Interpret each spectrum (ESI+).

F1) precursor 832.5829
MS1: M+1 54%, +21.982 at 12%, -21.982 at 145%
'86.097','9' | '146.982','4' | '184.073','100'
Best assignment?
Composition C46H84NNaO8P+; not identified further. Class: Glycerophospholipids. Another ion of the same compound would help confirm this. Estimated probability 0.97. tR 7.0 min. Collision energy 30.
Peak formulas, by exact mass: 86.097: C5H12N+; 146.982: C2H5NaO4P+

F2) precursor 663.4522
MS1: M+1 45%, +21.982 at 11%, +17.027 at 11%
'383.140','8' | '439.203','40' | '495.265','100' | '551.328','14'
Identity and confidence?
Unassigned. tR 7.0 min. Collision energy 30.

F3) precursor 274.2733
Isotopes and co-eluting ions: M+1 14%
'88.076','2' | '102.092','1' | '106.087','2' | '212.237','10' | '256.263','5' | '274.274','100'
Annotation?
Ion C16H36NO2+, likely [M+H]+ of C16H35NO2; structure open. Estimated probability 0.73. tR 7.0 min. Collision energy 30.
Ranked candidates: 0.12 Palmitic acid, CCCCCCCCCCCCCCCC(=O)O as [M+NH4]+; 0.05 Lauryldiethanolamine, CCCCCCCCCCCCN(CCO)CCO as [M+H]+; 0.83 something else
Peak formulas, by exact mass: 88.076: C4H10NO+ (C12H26O lost); 102.092: C5H12NO+ (C11H24O lost); 106.087: C4H12NO2+ (C12H24 lost); 212.237: C14H30N+ (C2H6O2 lost); 256.263: C16H34NO+ (H2O lost); 274.274: precursor

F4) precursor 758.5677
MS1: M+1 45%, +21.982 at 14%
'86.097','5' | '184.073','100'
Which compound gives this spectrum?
Lipid PC 34:2 (C42H80NO8P, [M+H]+); chains and positions are not fixed. Estimated probability 0.99. tR 7.0 min. Collision energy 30.
Peak formulas, by exact mass: 86.097: C5H12N+; 184.073: C5H15NO4P+

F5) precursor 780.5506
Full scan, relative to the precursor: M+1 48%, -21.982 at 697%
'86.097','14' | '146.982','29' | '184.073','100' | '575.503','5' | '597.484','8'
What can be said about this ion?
Composition C42H80NNaO8P+; not identified further. Class: Glycerophospholipids. Another ion of the same compound would help confirm this. Estimated probability 0.98. tR 7.0 min. Collision energy 30.
Peak formulas, by exact mass: 86.097: C5H12N+; 146.982: C2H5NaO4P+

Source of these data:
Organism or sample type: Mus musculus
Instrument: Thermo Q Exactive HF-X Orbitrap
Genotype: hepatic Pptc7 knockout
Material: Liver
Extract: acetonitrile/methanol/water 4/4/2
Treatment: fasting 18 h
Method: HILIC positive mode
Sample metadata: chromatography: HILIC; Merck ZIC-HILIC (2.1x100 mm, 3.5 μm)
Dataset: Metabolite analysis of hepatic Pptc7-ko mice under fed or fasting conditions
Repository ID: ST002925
